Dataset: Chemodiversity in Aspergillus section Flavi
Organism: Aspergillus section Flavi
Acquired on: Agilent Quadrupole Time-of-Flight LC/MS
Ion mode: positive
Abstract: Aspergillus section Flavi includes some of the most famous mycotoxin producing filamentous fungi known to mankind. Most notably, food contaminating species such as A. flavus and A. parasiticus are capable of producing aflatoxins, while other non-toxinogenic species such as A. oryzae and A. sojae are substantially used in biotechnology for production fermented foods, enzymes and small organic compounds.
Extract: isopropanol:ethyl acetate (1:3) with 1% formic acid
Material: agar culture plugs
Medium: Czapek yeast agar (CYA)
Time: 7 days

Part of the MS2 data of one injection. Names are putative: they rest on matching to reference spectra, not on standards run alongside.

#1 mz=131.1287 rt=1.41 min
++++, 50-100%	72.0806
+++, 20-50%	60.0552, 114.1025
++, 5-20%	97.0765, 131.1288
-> Best structure, with high confidence: Agmatine, N=C(N)NCCCCN (C5H14N4, [M+H]+).
Peak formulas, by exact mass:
72.0806 = C4H10N+ (*CCCCN)
114.1025 = C5H12N3+ loss of NH3
131.1288 = C5H15N4+ precursor
Ranked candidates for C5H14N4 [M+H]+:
Agmatine, N=C(N)NCCCCN 0.95
not listed 0.05

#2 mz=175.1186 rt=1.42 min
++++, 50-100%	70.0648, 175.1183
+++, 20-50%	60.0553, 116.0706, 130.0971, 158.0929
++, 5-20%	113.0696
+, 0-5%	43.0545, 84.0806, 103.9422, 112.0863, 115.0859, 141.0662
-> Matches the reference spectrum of Arginine. Formula C6H14N4O2, ion [M+H]+, structure N(CCCC(N)C(=O)O)C(=N)N. Regioisomers cannot be ruled out by MS2.
Peak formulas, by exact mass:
70.0648 = C4H8N+
112.0863 = C5H10N3+ loss of CH5NO2
115.0859 = C5H11N2O+ loss of CH4N2O
116.0706 = C5H10NO2+ (*CCCC(N)C(=O)O)
130.0971 = C5H12N3O+ loss of CH3NO
158.0929 = C6H12N3O2+ loss of NH3
175.1183 = C6H15N4O2+ precursor

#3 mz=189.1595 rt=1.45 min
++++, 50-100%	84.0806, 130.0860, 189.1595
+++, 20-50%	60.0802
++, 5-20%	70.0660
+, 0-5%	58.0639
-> Nepsilon,nepsilon,nepsilon-trimethyllysine, C9H20N2O2, [M+H]+, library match (level 2). SMILES C(N)(CCCC[N+](C)(C)C)C(=O)[O-] Isomers are not excluded. Belongs to Organic acids and derivatives > Carboxylic acids and derivatives.
Peak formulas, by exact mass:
60.0802 = C3H10N+ protonated trimethylamine
84.0806 = C5H10N+
130.0860 = C6H12NO2+ loss of C3H9N
189.1595 = C9H21N2O2+ precursor

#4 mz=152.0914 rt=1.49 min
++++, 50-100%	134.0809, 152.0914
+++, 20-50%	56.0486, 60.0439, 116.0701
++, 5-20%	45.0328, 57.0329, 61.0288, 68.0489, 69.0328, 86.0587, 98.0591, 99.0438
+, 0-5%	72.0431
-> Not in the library, but it fragments like 2-amino-3,4,5,6-tetrahydroxyhexanal (NC(C=O)C(O)C(O)C(O)CO) offset by -27.9949 = -CO. (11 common, 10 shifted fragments) So [M+H]+ of C5H13NO4. The formula is firmer than the structure.
Peak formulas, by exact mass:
45.0328 = C2H5O+
56.0486 = C3H6N+ loss of C2H8O4
57.0329 = C3H5O+ loss of C2H9NO3
60.0439 = C2H6NO+ loss of C3H8O3
61.0288 = C2H5O2+ loss of C3H9NO2
68.0489 = C4H6N+ loss of CH8O4
69.0328 = C4H5O+ loss of CH9NO3
98.0591 = C5H8NO+ loss of 3 H2O
99.0438 = C5H7O2+ loss of 2 H2O + NH3
116.0701 = C5H10NO2+ loss of 2 H2O
134.0809 = C5H12NO3+ loss of H2O
152.0914 = C5H14NO4+ precursor

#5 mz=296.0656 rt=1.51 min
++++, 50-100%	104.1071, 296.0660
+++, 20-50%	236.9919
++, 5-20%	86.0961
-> Best structure, with high confidence: Glycero-3-phosphocholine, C[N+](C)(C)CCOP(=O)([O-])OCC(O)CO (C8H20NO6P, [M+K]+). Class: Glycerophospholipids.
Peak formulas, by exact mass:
86.0961 = C5H12N+
104.1071 = C5H14NO+ choline
236.9919 = C5H11KO6P+ (*CCOP(=O)([O-])OCC(O)CO)
296.0660 = C8H20KNO6P+ precursor
Ranked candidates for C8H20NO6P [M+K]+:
Glycero-3-phosphocholine, C[N+](C)(C)CCOP(=O)([O-])OCC(O)CO 0.95
not listed 0.05

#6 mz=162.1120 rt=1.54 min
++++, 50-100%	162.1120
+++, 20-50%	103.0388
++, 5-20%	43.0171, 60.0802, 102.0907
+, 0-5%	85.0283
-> Composition C7H16NO3+; not identified further. Class: Organonitrogen compounds.
Peak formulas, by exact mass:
43.0171 = C2H3O+
60.0802 = C3H10N+
85.0283 = C4H5O2+ loss of C3H11NO
102.0907 = C5H12NO+ loss of C2H4O2
103.0388 = C4H7O3+ loss of C3H9N
162.1120 = C7H16NO3+ precursor

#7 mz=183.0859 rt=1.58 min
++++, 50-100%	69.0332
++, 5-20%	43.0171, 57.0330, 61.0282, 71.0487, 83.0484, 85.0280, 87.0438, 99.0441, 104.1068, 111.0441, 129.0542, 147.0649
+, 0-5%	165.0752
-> C6H14O6, [M+H]+: Mannitol or an isomer (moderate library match). OCC(O)C(O)C(O)C(O)CO No standard was run, so an isomer is possible.
Peak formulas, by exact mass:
57.0330 = C3H5O+
61.0282 = C2H5O2+
69.0332 = C4H5O+
71.0487 = C4H7O+
83.0484 = C5H7O+
85.0280 = C4H5O2+ loss of C2H10O4
87.0438 = C4H7O2+ loss of C2H8O4
99.0441 = C5H7O2+ loss of CH8O4
111.0441 = C6H7O2+ loss of H8O4
129.0542 = C6H9O3+ loss of 3 H2O
147.0649 = C6H11O4+ loss of 2 H2O
165.0752 = C6H13O5+ loss of H2O

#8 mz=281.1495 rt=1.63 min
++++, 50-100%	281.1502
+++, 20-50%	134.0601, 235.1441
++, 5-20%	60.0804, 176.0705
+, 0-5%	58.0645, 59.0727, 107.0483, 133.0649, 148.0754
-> Ion formula probably C14H21N2O4+.
Peak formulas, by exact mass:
58.0645 = C3H8N+
60.0804 = C3H10N+
107.0483 = C7H7O+
133.0649 = C9H9O+
134.0601 = C8H8NO+
148.0754 = C9H10NO+
176.0705 = C10H10NO2+
235.1441 = C13H19N2O2+ loss of CH2O2
281.1502 = C14H21N2O4+ precursor
Ranked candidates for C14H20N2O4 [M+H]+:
CCC(C)C(N=Cc1c(CO)cnc(C)c1O)C(=O)O 0.17
Val-Tyr, CC(C)C(N)C(=O)NC(Cc1ccc(O)cc1)C(=O)O 0.03
not listed 0.80

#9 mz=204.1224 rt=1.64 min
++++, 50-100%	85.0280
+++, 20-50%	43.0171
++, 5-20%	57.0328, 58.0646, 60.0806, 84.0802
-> Putatively Acetylcarnitine (C9H17NO4, [M+H]+): CC(=O)OC(CC(=O)[O-])C[N+](C)(C)C In shorthand, CAR 2:0. Regioisomers cannot be ruled out by MS2. Class: Fatty Acyls.
Peak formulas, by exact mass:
43.0171 = C2H3O+
57.0328 = C3H5O+
58.0646 = C3H8N+ dimethyliminium
60.0806 = C3H10N+ protonated trimethylamine
84.0802 = C5H10N+
85.0280 = C4H5O2+ acylcarnitine marker

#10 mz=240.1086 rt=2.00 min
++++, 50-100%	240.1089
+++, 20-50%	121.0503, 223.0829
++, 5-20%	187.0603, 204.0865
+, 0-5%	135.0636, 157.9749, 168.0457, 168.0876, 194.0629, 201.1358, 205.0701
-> Ion C9H14N5O3+, likely [M+H]+ of C9H13N5O3; structure open. Class: Imidazopyrimidines.
Peak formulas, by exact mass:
121.0503 = C5H5N4+
168.0876 = C6H10N5O+ loss of C3H4O2
187.0603 = C9H7N4O+ loss of 2 H2O + NH3
204.0865 = C9H10N5O+ loss of 2 H2O
223.0829 = C9H11N4O3+ loss of NH3
240.1089 = C9H14N5O3+ precursor

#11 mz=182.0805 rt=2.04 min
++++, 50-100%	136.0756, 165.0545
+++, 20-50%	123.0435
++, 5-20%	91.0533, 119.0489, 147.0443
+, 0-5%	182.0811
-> [M+H]+ of Tyrosine (C9H11NO3); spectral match. NC(Cc1ccc(O)cc1)C(=O)O Isomers are not excluded.
Peak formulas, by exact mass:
91.0533 = C7H7+ loss of C2H5NO3
119.0489 = C8H7O+ loss of CH5NO2
123.0435 = C7H7O2+ loss of C2H5NO
136.0756 = C8H10NO+ loss of CH2O2
147.0443 = C9H7O2+ loss of H2O + NH3
165.0545 = C9H9O3+ loss of NH3
182.0811 = C9H12NO3+ precursor

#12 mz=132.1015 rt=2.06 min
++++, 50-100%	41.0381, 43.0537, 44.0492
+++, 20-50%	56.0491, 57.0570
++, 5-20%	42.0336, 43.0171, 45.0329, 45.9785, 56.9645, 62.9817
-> Ion C6H14NO2+, likely [M+H]+ of C6H13NO2; structure open.
Peak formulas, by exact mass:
41.0381 = C3H5+ loss of C3H9NO2
42.0336 = C2H4N+ loss of C4H10O2
43.0171 = C2H3O+ loss of C4H11NO
43.0537 = C3H7+ loss of C3H7NO2
44.0492 = C2H6N+ loss of C4H8O2
45.0329 = C2H5O+ loss of C4H9NO
56.0491 = C3H6N+ loss of C3H8O2
Ranked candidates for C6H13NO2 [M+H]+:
Leucine, CC(C)CC(N)C(=O)O 0.40
Isoleucine, CCC(C)C(N)C(=O)O 0.20
not listed 0.40

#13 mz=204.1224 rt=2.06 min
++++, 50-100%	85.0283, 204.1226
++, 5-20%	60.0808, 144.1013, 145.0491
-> Composition C9H18NO4+; not identified further.
Peak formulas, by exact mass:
60.0808 = C3H10N+
85.0283 = C4H5O2+
144.1013 = C7H14NO2+ loss of C2H4O2
145.0491 = C6H9O4+ loss of C3H9N
204.1226 = C9H18NO4+ precursor

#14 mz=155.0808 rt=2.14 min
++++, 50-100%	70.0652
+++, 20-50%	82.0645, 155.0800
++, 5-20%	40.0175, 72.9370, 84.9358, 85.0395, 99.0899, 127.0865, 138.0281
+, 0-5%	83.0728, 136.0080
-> Ion C7H11N2O2+, likely [M+H]+ of C7H10N2O2; structure open. Class: Carboxylic acids and derivatives.
Peak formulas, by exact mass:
40.0175 = C2H2N+
70.0652 = C4H8N+ loss of C3H3NO2
82.0645 = C5H8N+ loss of C2H3NO2
85.0395 = C3H5N2O+ loss of C4H6O
127.0865 = C6H11N2O+ loss of CO
155.0800 = C7H11N2O2+ precursor
Ranked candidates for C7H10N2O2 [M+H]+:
Cyclo-prolylglycine, O=C1NCC(=O)N2CCCC12 0.36
3-prop-2-enylpiperazine-2,5-dione, C=CCC1NC(=O)CNC1=O 0.15
3-propan-2-ylidenepiperazine-2,5-dione, CC(C)=C1NC(=O)CNC1=O 0.06
6,7,8,8a-tetrahydro-4H-pyrrolo[1,2-a]pyrazine-1,3-dione, O=C1CN2CCCC2C(=O)N1 0.03
not listed 0.40

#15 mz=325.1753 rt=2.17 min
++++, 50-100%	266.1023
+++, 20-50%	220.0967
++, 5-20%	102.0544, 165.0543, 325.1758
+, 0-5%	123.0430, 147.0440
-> Ion C16H25N2O5+, likely [M]+ of C16H25N2O5; structure open. Class: Carboxylic acids and derivatives.
Peak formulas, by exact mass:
102.0544 = C4H8NO2+
123.0430 = C7H7O2+
147.0440 = C9H7O2+
165.0543 = C9H9O3+
220.0967 = C12H14NO3+
266.1023 = C13H16NO5+ loss of C3H9N
325.1758 = C16H25N2O5+ precursor
Ranked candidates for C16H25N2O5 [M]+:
C[N+](C)(C)CC(O)CC(=O)NC(Cc1ccc(O)cc1)C(=O)O (in silico) 0.22
not listed 0.78

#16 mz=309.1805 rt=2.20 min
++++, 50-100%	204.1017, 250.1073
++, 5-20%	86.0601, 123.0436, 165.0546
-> Ion C16H25N2O4+, likely [M]+ of C16H25N2O4; structure open. Class: Carboxylic acids and derivatives.
Peak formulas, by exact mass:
86.0601 = C4H8NO+
123.0436 = C7H7O2+
165.0546 = C9H9O3+
204.1017 = C12H14NO2+
250.1073 = C13H16NO4+ loss of C3H9N
Ranked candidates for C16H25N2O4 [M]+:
C[N+](C)(C)CCCC(=O)NC(Cc1ccc(O)cc1)C(=O)O (in silico) 0.23
not listed 0.77

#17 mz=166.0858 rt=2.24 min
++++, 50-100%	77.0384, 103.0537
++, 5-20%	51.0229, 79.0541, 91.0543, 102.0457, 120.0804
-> [M+H]+, C9H11NO2, NC(Cc1ccccc1)C(=O)O, Phenylalanine [level 2] No standard was run, so an isomer is possible. Belongs to Organic acids and derivatives / Carboxylic acids and derivatives.
Peak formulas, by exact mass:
51.0229 = C4H3+
77.0384 = C6H5+ phenyl
79.0541 = C6H7+ (*c1ccccc1)
91.0543 = C7H7+ benzyl/tropylium
103.0537 = C8H7+ loss of CH5NO2
120.0804 = C8H10N+ phenylalanine immonium

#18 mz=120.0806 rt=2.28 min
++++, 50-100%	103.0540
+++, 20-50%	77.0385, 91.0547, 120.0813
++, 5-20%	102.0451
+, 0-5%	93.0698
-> Composition C8H10N+; not identified further. May be an in-source fragment.
Peak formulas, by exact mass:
77.0385 = C6H5+ loss of C2H5N
91.0547 = C7H7+ loss of CH3N
93.0698 = C7H9+ loss of HCN
103.0540 = C8H7+ loss of NH3
120.0813 = C8H10N+ precursor

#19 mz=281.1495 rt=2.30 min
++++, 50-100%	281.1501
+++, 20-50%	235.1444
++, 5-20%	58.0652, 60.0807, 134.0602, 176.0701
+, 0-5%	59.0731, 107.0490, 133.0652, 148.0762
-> Ion formula probably C14H21N2O4+.
Peak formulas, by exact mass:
58.0652 = C3H8N+
60.0807 = C3H10N+
107.0490 = C7H7O+
133.0652 = C9H9O+
134.0602 = C8H8NO+
148.0762 = C9H10NO+
176.0701 = C10H10NO2+
235.1444 = C13H19N2O2+ loss of CH2O2
281.1501 = C14H21N2O4+ precursor
Ranked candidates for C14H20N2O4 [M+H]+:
CCC(C)C(N=Cc1c(CO)cnc(C)c1O)C(=O)O 0.17
Val-Tyr, CC(C)C(N)C(=O)NC(Cc1ccc(O)cc1)C(=O)O 0.03
not listed 0.80

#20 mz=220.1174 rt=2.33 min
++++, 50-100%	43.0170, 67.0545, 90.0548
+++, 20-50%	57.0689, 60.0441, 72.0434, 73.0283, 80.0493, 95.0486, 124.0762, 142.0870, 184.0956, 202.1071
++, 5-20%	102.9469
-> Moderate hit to pantothenic acid, CC(C)(CO)C(O)C(=O)NCCC(=O)O; C9H17NO5 as [M+H]+. The formula is firmer than the structure. Compound class: Organic oxygen compounds / Organooxygen compounds.
Peak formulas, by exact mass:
43.0170 = C2H3O+
57.0689 = C4H9+
67.0545 = C5H7+
72.0434 = C3H6NO+
73.0283 = C3H5O2+
90.0548 = C3H8NO2+
95.0486 = C6H7O+
124.0762 = C7H10NO+ loss of C2H8O4
184.0956 = C9H14NO3+ loss of 2 H2O
202.1071 = C9H16NO4+ loss of H2O

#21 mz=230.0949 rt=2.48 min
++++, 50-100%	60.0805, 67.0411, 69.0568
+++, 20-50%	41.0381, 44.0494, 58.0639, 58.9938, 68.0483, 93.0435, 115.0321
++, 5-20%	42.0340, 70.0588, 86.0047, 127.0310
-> Composition C9H16N3O2S+; not identified further. Class: Carboxylic acids and derivatives.
Peak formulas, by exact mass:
41.0381 = C3H5+
42.0340 = C2H4N+
44.0494 = C2H6N+
60.0805 = C3H10N+
68.0483 = C4H6N+
86.0047 = C3H4NS+
93.0435 = C5H5N2+
115.0321 = C4H7N2S+

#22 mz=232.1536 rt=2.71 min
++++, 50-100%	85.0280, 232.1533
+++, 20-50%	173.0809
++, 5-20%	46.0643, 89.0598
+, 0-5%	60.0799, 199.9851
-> Level 3: CAR 4:0 | C11H21NO4 | [M+H]+. The spectrum gives chain length, not branching or attachment site.
Peak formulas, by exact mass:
46.0643 = C2H8N+
60.0799 = C3H10N+
85.0280 = C4H5O2+
89.0598 = C4H9O2+
173.0809 = C8H13O4+ loss of C3H9N
232.1533 = C11H22NO4+ precursor

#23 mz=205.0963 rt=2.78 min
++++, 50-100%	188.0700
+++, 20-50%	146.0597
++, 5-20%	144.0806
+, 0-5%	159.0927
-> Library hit: Tryptophan; C11H12N2O2; [M+H]+; NC(Cc1c[nH]c2ccccc12)C(=O)O. The spectrum does not separate it from O=C(O)CNCc1c[nH]c2ccccc12.
Peak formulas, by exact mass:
144.0806 = C10H10N+ loss of CH3NO2
146.0597 = C9H8NO+ loss of C2H5NO
188.0700 = C11H10NO2+ loss of NH3

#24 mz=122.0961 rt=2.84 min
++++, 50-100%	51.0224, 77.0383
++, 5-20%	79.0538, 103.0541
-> Composition C8H12N+; not identified further.
Peak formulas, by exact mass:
51.0224 = C4H3+ loss of C4H9N
77.0383 = C6H5+ loss of C2H7N
79.0538 = C6H7+ loss of C2H5N

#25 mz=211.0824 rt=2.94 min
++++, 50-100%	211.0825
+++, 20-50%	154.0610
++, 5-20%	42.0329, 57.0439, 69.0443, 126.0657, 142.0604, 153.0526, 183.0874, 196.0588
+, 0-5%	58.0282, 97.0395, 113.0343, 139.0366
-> Composition C8H11N4O3+; not identified further. Class: Imidazopyrimidines.
Peak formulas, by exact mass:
42.0329 = C2H4N+
57.0439 = C2H5N2+
58.0282 = C2H4NO+
69.0443 = C3H5N2+
97.0395 = C4H5N2O+
113.0343 = C4H5N2O2+ loss of C4H6N2O
126.0657 = C5H8N3O+ loss of C3H3NO2
139.0366 = C5H5N3O2+•
142.0604 = C5H8N3O2+ loss of C3H3NO
153.0526 = C6H7N3O2+•
154.0610 = C6H8N3O2+ loss of C2H3NO
183.0874 = C7H11N4O2+ loss of CO
196.0588 = C7H8N4O3+•
211.0825 = C8H11N4O3+ precursor

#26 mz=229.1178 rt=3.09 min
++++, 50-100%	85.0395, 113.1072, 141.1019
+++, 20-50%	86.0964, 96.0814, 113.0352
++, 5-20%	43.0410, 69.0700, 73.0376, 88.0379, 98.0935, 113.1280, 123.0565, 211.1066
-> Ion C10H17N2O4+, likely [M+H]+ of C10H16N2O4; structure open. Class: Carboxylic acids and derivatives.
Peak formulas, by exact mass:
69.0700 = C5H9+
85.0395 = C3H5N2O+
86.0964 = C5H12N+
96.0814 = C6H10N+
113.0352 = C4H5N2O2+
113.1072 = C6H13N2+
141.1019 = C7H13N2O+ loss of C3H4O3
211.1066 = C10H15N2O3+ loss of H2O
Ranked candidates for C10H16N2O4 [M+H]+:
2-(5-butan-2-yl-3,6-dioxopiperazin-2-yl)acetic acid, CCC(C)C1NC(=O)C(CC(=O)O)NC1=O (in silico) 0.10
CC(C)CC1NC(=O)C(CC(=O)O)NC1=O 0.09
not listed 0.81

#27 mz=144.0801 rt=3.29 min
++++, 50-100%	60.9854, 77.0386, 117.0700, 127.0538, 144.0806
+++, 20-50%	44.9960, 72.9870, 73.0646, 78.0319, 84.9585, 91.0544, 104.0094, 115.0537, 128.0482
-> Composition C10H10N+; not identified further.
Peak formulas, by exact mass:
77.0386 = C6H5+ loss of C4H5N
91.0544 = C7H7+ loss of C3H3N
115.0537 = C9H7+ loss of CH3N
117.0700 = C9H9+ loss of HCN
127.0538 = C10H7+ loss of NH3
128.0482 = C9H6N+ loss of CH4
144.0806 = C10H10N+ precursor

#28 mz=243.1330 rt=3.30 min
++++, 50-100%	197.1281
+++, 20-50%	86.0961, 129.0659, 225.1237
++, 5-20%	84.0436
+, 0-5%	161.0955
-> Ion C11H19N2O4+, likely [M+H]+ of C11H18N2O4; structure open.
Peak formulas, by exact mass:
84.0436 = C4H6NO+
86.0961 = C5H12N+
129.0659 = C5H9N2O2+
197.1281 = C10H17N2O2+ loss of CH2O2
225.1237 = C11H17N2O3+ loss of H2O
Ranked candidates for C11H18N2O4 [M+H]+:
3-(5-butan-2-yl-3,6-dioxopiperazin-2-yl)propanoic acid, CCC(C)C1NC(=O)C(CCC(=O)O)NC1=O 0.07
PyroglutamylIsoleucine, CCC(C)C(NC(=O)C1CCC(=O)N1)C(=O)O 0.06
Pyroglutamylleucine, CC(C)CC(NC(=O)C1CCC(=O)N1)C(=O)O 0.05
not listed 0.82

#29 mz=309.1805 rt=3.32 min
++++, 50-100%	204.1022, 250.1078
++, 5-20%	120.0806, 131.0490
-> Ion C16H25N2O4+, likely [M]+ of C16H25N2O4; structure open.
Peak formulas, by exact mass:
120.0806 = C8H10N+
131.0490 = C9H7O+
204.1022 = C12H14NO2+
250.1078 = C13H16NO4+ loss of C3H9N
Ranked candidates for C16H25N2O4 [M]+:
C[N+](C)(C)CC(O)CC(=O)NC(Cc1ccccc1)C(=O)O (in silico) 0.21
not listed 0.79

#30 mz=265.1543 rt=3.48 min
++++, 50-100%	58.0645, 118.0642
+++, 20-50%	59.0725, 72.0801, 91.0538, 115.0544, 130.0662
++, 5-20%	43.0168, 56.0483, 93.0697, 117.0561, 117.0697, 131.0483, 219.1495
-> Composition C14H21N2O3+; not identified further.
Peak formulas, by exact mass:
43.0168 = C2H3O+
58.0645 = C3H8N+
72.0801 = C4H10N+
91.0538 = C7H7+
93.0697 = C7H9+
115.0544 = C9H7+
117.0561 = C8H7N+•
117.0697 = C9H9+
118.0642 = C8H8N+
131.0483 = C9H7O+
219.1495 = C13H19N2O+ loss of CH2O2
Ranked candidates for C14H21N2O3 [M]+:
C[N+](C)(C)CC(=O)NC(Cc1ccccc1)C(=O)O (in silico) 0.22
not listed 0.78

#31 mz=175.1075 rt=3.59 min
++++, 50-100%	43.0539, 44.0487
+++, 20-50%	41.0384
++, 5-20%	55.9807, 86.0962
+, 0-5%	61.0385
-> Ion C7H15N2O3+, likely [M+H]+ of C7H14N2O3; structure open. Class: Carboxylic acids and derivatives.
Peak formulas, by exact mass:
41.0384 = C3H5+
43.0539 = C3H7+
44.0487 = C2H6N+
86.0962 = C5H12N+ loss of C2H3NO3
Ranked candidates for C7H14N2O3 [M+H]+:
CC(C)CC(NC(N)=O)C(=O)O 0.12
carbamoyl (2S)-2-amino-4-methylpentanoate, CC(C)CC(N)C(=O)OC(N)=O 0.06
not listed 0.82

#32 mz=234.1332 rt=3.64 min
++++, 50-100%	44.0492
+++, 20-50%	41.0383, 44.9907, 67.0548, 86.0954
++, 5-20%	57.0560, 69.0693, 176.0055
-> Ion C10H20NO5+, likely [M+H]+ of C10H19NO5; structure open. Class: Carboxylic acids and derivatives.
Peak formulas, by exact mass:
41.0383 = C3H5+
44.0492 = C2H6N+
67.0548 = C5H7+
69.0693 = C5H9+
86.0954 = C5H12N+

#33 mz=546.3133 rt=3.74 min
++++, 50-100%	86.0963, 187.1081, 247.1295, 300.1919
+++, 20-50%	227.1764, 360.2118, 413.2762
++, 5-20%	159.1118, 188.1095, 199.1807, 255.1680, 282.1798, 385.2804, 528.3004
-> Ion C24H44N5O9+, likely [M+H]+ of C24H43N5O9; structure open.
Peak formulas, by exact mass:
86.0963 = C5H12N+
159.1118 = C7H15N2O2+
187.1081 = C8H15N2O3+
199.1807 = C11H23N2O+
255.1680 = C11H21N5O2+•
282.1798 = C14H24N3O3+
300.1919 = C14H26N3O4+
360.2118 = C16H30N3O6+
385.2804 = C19H37N4O4+
528.3004 = C24H42N5O8+ loss of H2O
